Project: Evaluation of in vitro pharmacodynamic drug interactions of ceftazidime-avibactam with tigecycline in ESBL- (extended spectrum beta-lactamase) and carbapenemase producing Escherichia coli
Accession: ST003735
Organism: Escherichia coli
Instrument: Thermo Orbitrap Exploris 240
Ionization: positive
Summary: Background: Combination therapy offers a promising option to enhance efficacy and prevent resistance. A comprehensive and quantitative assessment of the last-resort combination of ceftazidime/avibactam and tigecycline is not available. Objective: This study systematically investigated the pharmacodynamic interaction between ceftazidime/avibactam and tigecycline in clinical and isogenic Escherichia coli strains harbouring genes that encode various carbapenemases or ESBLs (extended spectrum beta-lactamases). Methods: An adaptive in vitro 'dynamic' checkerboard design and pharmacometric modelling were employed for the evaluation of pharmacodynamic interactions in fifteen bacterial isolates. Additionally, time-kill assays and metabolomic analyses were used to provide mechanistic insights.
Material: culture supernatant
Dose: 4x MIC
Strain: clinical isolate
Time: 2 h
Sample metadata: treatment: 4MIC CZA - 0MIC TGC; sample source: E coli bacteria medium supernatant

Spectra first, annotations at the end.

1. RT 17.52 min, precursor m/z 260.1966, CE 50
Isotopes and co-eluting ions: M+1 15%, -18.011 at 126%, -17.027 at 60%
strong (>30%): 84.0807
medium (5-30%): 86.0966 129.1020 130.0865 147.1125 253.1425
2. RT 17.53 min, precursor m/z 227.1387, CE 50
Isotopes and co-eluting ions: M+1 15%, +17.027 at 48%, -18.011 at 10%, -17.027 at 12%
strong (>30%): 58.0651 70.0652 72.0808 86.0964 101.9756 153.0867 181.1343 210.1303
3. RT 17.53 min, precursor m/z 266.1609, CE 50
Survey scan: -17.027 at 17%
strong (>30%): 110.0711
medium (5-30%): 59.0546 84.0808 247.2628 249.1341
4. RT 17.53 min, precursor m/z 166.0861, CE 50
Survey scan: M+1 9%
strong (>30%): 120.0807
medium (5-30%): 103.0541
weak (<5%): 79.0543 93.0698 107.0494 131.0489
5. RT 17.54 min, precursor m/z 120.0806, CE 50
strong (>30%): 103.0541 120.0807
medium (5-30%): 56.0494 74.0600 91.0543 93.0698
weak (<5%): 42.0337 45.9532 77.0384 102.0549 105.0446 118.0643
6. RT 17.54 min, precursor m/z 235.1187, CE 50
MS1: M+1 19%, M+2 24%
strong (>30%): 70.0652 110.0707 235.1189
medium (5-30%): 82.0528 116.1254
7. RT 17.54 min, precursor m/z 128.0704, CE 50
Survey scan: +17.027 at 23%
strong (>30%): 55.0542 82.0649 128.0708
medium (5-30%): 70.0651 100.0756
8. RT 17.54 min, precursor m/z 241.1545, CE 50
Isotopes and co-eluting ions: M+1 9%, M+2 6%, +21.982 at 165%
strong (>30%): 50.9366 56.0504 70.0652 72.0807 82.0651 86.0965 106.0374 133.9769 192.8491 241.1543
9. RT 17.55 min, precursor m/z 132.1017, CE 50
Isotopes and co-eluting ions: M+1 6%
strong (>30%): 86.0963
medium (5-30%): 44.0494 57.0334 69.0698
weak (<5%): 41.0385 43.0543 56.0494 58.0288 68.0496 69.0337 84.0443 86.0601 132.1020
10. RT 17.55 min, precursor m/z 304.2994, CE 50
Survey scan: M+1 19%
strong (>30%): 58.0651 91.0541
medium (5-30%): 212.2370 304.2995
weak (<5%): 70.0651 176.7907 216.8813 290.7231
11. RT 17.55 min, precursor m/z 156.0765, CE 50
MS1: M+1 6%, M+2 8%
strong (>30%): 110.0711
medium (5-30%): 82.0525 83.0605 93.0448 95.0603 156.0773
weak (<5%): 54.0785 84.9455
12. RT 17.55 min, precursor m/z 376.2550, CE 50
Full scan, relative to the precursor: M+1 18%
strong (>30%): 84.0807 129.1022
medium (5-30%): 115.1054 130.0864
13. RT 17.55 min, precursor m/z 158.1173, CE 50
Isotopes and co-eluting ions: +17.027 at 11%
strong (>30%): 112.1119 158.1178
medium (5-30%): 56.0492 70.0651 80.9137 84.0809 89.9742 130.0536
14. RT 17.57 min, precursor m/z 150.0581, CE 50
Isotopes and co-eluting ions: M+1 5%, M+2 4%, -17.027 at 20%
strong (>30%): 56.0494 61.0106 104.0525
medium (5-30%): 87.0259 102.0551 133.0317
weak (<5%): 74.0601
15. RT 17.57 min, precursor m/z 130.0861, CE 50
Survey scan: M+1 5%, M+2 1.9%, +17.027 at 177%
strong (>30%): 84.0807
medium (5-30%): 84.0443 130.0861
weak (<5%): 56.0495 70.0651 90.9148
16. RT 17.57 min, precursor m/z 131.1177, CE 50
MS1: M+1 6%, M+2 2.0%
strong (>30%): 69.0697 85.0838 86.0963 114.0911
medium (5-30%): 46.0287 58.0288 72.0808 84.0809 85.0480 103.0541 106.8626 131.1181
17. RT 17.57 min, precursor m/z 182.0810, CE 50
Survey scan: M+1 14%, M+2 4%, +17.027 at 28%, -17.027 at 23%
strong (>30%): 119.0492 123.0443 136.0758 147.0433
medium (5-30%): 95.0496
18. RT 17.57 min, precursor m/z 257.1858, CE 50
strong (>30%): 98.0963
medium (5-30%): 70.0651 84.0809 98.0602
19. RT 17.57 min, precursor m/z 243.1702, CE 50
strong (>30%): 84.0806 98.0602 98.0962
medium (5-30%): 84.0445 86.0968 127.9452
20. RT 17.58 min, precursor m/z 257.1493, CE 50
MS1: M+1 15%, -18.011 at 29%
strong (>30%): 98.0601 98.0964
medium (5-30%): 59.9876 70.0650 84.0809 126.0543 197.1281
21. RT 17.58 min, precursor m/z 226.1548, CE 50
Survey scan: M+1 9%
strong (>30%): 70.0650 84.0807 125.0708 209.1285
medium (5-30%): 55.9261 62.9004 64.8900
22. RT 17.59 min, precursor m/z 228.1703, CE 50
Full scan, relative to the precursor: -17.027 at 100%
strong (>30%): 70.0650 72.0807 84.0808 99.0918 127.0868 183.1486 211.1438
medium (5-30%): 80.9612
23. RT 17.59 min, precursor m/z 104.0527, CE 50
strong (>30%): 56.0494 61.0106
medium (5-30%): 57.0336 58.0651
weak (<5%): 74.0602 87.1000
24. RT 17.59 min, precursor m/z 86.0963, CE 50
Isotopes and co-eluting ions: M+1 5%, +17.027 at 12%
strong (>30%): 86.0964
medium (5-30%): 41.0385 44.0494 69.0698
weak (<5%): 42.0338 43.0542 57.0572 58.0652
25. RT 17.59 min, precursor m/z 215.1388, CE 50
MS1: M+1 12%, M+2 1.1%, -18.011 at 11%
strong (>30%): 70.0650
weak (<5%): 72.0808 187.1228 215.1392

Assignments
1 (260.1966): Putatively H-Lys-Leu-OH (C12H25N3O3, [M+H]+): CC(C)CC(NC(=O)C(N)CCCCN)C(=O)O Alternative with the same formula: Lysyl-Isoleucine (CCC(C)C(NC(=O)C(N)CCCCN)C(=O)O). Belongs to Organic acids and derivatives / Carboxylic acids and derivatives.
Assigned peaks: 84.0807 C5H10N+; 86.0966 C5H12N+; 129.1020 C6H13N2O+; 130.0865 C6H12NO2+; 147.1125 C6H15N2O2+
2 (227.1387): Composition C11H19N2O3+; not identified further.
Assigned peaks: 58.0651 C3H8N+; 70.0652 C4H8N+; 72.0808 C4H10N+; 86.0964 C5H12N+; 181.1343 C10H17N2O+ loss of CH2O2
3 (266.1609): Ion formula probably C12H20N5O2+.
Assigned peaks: 84.0808 C5H10N+; 110.0711 C5H8N3+; 249.1341 C12H17N4O2+ loss of NH3
4 (166.0861): C9H11NO2, seen as [M+H]+. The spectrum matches Phenylalanine, c1cccc(CC(N)C(=O)O)c1 (MSI level 2). A positional isomer or stereoisomer could give the same spectrum. Class: Organic acids and derivatives > Carboxylic acids and derivatives.
Assigned peaks: 79.0543 C6H7+ loss of C3H5NO2; 93.0698 C7H9+ loss of C2H3NO2; 103.0541 C8H7+ loss of CH5NO2; 107.0494 C7H7O+ loss of C2H5NO; 120.0807 C8H10N+ loss of CH2O2; 131.0489 C9H7O+ loss of H2O + NH3
5 (120.0806): Composition C8H10N+; not identified further. May be an in-source fragment.
Assigned peaks: 42.0337 C2H4N+ loss of C6H6; 56.0494 C3H6N+ loss of C5H4; 77.0384 C6H5+ loss of C2H5N; 91.0543 C7H7+ loss of CH3N; 93.0698 C7H9+ loss of HCN; 103.0541 C8H7+ loss of NH3; 120.0807 C8H10N+ precursor
6 (235.1187): C11H14N4O2, seen as [M+H]+; assigned to Cyclo(his-pro), O=C1C(Cc2cnc[nH]2)N=C(O)C2CCCN12. Class: Carboxylic acids and derivatives.
Assigned peaks: 70.0652 C4H8N+ pyrrolinium (proline/pyrrolidine immonium); 110.0707 C5H8N3+ histidine immonium; 235.1189 C11H15N4O2+ precursor
Chance of each structure for C11H14N4O2 [M+H]+: Cyclo(his-pro), O=C1C(Cc2cnc[nH]2)N=C(O)C2CCCN12 (96%); something else (4%)
7 (128.0704): Composition C6H10NO2+; not identified further.
Assigned peaks: 55.0542 C4H7+ loss of C2H3NO2; 70.0651 C4H8N+ loss of C2H2O2; 82.0649 C5H8N+ loss of CH2O2; 100.0756 C5H10NO+ loss of CO; 128.0708 C6H10NO2+ precursor
Chance of each structure: O=C(O)C1=NCCCC1 as [M+H]+ (31%); Isoguvacine, O=C(O)C1=CCNCC1 as [M+H]+ (7%); O=C(O)C1CCC(O)CN1 as [M+H-H2O]+ (4%); 4-Methylene-proline, C=C1CNC(C(=O)O)C1 as [M+H]+ (4%); something else (54%)
8 (241.1545): Composition C12H21N2O3+; not identified further. Class: Carboxylic acids and derivatives.
Assigned peaks: 56.0504 C3H6N+; 70.0652 C4H8N+; 72.0807 C4H10N+; 82.0651 C5H8N+; 86.0965 C5H12N+; 241.1543 C12H21N2O3+ precursor
9 (132.1017): Formula C6H13NO2, ion [M+H]+. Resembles Leucine (CC(C)CC(N)C(=O)O) but not peak for peak; possibly an isomer. The spectrum does not separate it from Norleucine (CCCCC(N)C(=O)O). Class: Organic acids and derivatives / Carboxylic acids and derivatives.
Assigned peaks: 41.0385 C3H5+ loss of C3H9NO2; 43.0543 C3H7+ loss of C3H7NO2; 44.0494 C2H6N+ loss of C4H8O2; 69.0698 C5H9+ loss of CH5NO2; 86.0963 C5H12N+ loss of CH2O2; 132.1020 C6H14NO2+ precursor
10 (304.2994): Composition C21H38N+; not identified further. Class: Benzene and substituted derivatives.
Assigned peaks: 58.0651 C3H8N+; 70.0651 C4H8N+; 91.0541 C7H7+; 212.2370 C14H30N+ loss of C7H8; 304.2995 C21H38N+ precursor
11 (156.0765): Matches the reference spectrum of histidine. Formula C6H9N3O2, ion [M+H]+, structure C(=O)(O)C(N)Cc1cnc[nH]1. (Carboxylic acids and derivatives).
Assigned peaks: 83.0605 C4H7N2+ loss of C2H3NO2; 93.0448 C5H5N2+ loss of CH5NO2; 95.0603 C5H7N2+ loss of CH3NO2; 110.0711 C5H8N3+ histidine immonium; 156.0773 C6H10N3O2+ precursor
12 (376.2550): Ion C16H34N5O5+, likely [M+H]+ of C16H33N5O5; structure open. Class: Polypeptides.
Assigned peaks: 84.0807 C5H10N+; 129.1022 C6H13N2O+; 130.0864 C6H12NO2+
Chance of each structure for C16H33N5O5 [M+H]+: lysylthreonyllysine, CC(O)C(NC(=O)C(N)CCCCN)C(=O)NC(CCCCN)C(=O)O (21%); threonyllysyllysine, CC(O)C(N)C(=O)NC(CCCCN)C(=O)NC(CCCCN)C(=O)O (6%); something else (73%)
13 (158.1173): Ion C8H16NO2+, likely [M+H]+ of C8H15NO2; structure open. Class: Carboxylic acids and derivatives.
Assigned peaks: 56.0492 C3H6N+; 70.0651 C4H8N+ loss of C4H8O2; 84.0809 C5H10N+ loss of C3H6O2; 112.1119 C7H14N+ loss of CH2O2; 158.1178 C8H16NO2+ precursor
Chance of each structure for C8H15NO2 [M+H]+: 1-methylazepane-2-carboxylic acid, CN1CCCCCC1C(=O)O (34%); something else (66%)
14 (150.0581): Methionine, C5H11NO2S, [M+H]+, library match (level 2). SMILES CSCCC(N)C(=O)O. (Organic acids and derivatives / Carboxylic acids and derivatives).
Assigned peaks: 56.0494 C3H6N+ loss of C2H6O2S; 61.0106 C2H5S+ loss of C3H7NO2; 102.0551 C4H8NO2+ loss of CH4S; 104.0525 C4H10NS+ loss of CH2O2; 133.0317 C5H9O2S+ loss of NH3
15 (130.0861): Composition C6H12NO2+; not identified further. Class: Carboxylic acids and derivatives.
Assigned peaks: 84.0443 C4H6NO+ loss of C2H6O; 84.0807 C5H10N+ loss of CH2O2; 130.0861 C6H12NO2+ precursor
16 (131.1177): Ion C6H15N2O+, likely [M+H]+ of C6H14N2O; structure open. Class: Carboxylic acids and derivatives.
Assigned peaks: 46.0287 CH4NO+ loss of C5H11N; 58.0288 C2H4NO+ loss of C4H11N; 69.0697 C5H9+ loss of CH6N2O; 72.0808 C4H10N+ loss of C2H5NO; 84.0809 C5H10N+ loss of CH5NO; 86.0963 C5H12N+ loss of CH3NO; 114.0911 C6H12NO+ loss of NH3; 131.1181 C6H15N2O+ precursor
Chance of each structure for C6H14N2O [M+H]+: N-(5-aminopentyl)formamide, NCCCCCNC=O (45%); something else (55%)
17 (182.0810): Putatively Tyrosine (C9H11NO3, [M+H]+): NC(Cc1ccc(O)cc1)C(=O)O. Belongs to Organic acids and derivatives / Carboxylic acids and derivatives.
Assigned peaks: 95.0496 C6H7O+ loss of C3H5NO2; 119.0492 C8H7O+ loss of CH5NO2; 123.0443 C7H7O2+ loss of C2H5NO; 136.0758 C8H10NO+ tyrosine immonium; 147.0433 C9H7O2+ loss of H2O + NH3
18 (257.1858): Composition C13H25N2O3+; not identified further.
Assigned peaks: 70.0651 C4H8N+; 84.0809 C5H10N+; 98.0602 C5H8NO+; 98.0963 C6H12N+
19 (243.1702): Composition C12H23N2O3+; not identified further.
Assigned peaks: 84.0445 C4H6NO+; 84.0806 C5H10N+; 86.0968 C5H12N+; 98.0602 C5H8NO+; 98.0962 C6H12N+
20 (257.1493): Ion C12H21N2O4+, likely [M+H]+ of C12H20N2O4; structure open. Class: Carboxylic acids and derivatives.
Assigned peaks: 70.0650 C4H8N+; 84.0809 C5H10N+; 98.0601 C5H8NO+; 98.0964 C6H12N+; 126.0543 C6H8NO2+; 197.1281 C10H17N2O2+ loss of C2H4O2
Chance of each structure for C12H20N2O4 [M+H]+: CCC(C)C(NC(=O)CN1CCCC1=O)C(=O)O (10%); CC(C)CC(NC(=O)C1CCCN1C=O)C(=O)O (in silico) (6%); CCC(C)C(NC(=O)C1CCCN1C=O)C(=O)O (in silico) (5%); CC(C)CC(NC(=O)CN1CCCC1=O)C(=O)O (3%); something else (76%)
21 (226.1548): Ion C11H20N3O2+, likely [M+H]+ of C11H19N3O2; structure open. Class: Carboxylic acids and derivatives.
Assigned peaks: 70.0650 C4H8N+; 84.0807 C5H10N+; 125.0708 C6H9N2O+; 209.1285 C11H17N2O2+ loss of NH3
Chance of each structure for C11H19N3O2 [M+H]+: NCCCCC1NC(=O)C2CCCN2C1=O (30%); something else (70%)
22 (228.1703): Composition C11H22N3O2+; not identified further.
Assigned peaks: 70.0650 C4H8N+; 72.0807 C4H10N+; 84.0808 C5H10N+; 99.0918 C5H11N2+; 127.0868 C6H11N2O+; 183.1486 C10H19N2O+ loss of CH3NO; 211.1438 C11H19N2O2+ loss of NH3
23 (104.0527): Ion C4H10NS+, likely [M+H]+ of C4H9NS; structure open.
Assigned peaks: 56.0494 C3H6N+ loss of CH4S; 58.0651 C3H8N+ loss of CH2S; 61.0106 C2H5S+ loss of C2H5N
Chance of each structure for C4H9NS [M+H]+: CSCCC=N (in silico) (17%); 1-(methylsulfanylmethyl)aziridine, CSCN1CC1 (10%); N-(methylsulfanylmethyl)ethenamine, C=CNCSC (5%); something else (68%)
24 (86.0963): Composition C5H12N+; not identified further.
Assigned peaks: 41.0385 C3H5+ loss of C2H7N; 42.0338 C2H4N+ loss of C3H8; 43.0542 C3H7+ loss of C2H5N; 44.0494 C2H6N+ loss of C3H6; 58.0652 C3H8N+ loss of C2H4; 69.0698 C5H9+ loss of NH3; 86.0964 C5H12N+ precursor
25 (215.1388): Ion C10H19N2O3+, likely [M+H]+ of C10H18N2O3; structure open. Class: Carboxylic acids and derivatives.
Assigned peaks: 70.0650 C4H8N+; 215.1392 C10H19N2O3+ precursor
Chance of each structure for C10H18N2O3 [M+H]+: H-Pro-Val-OH, CC(C)C(NC(=O)C1CCCN1)C(=O)O (41%); something else (59%)
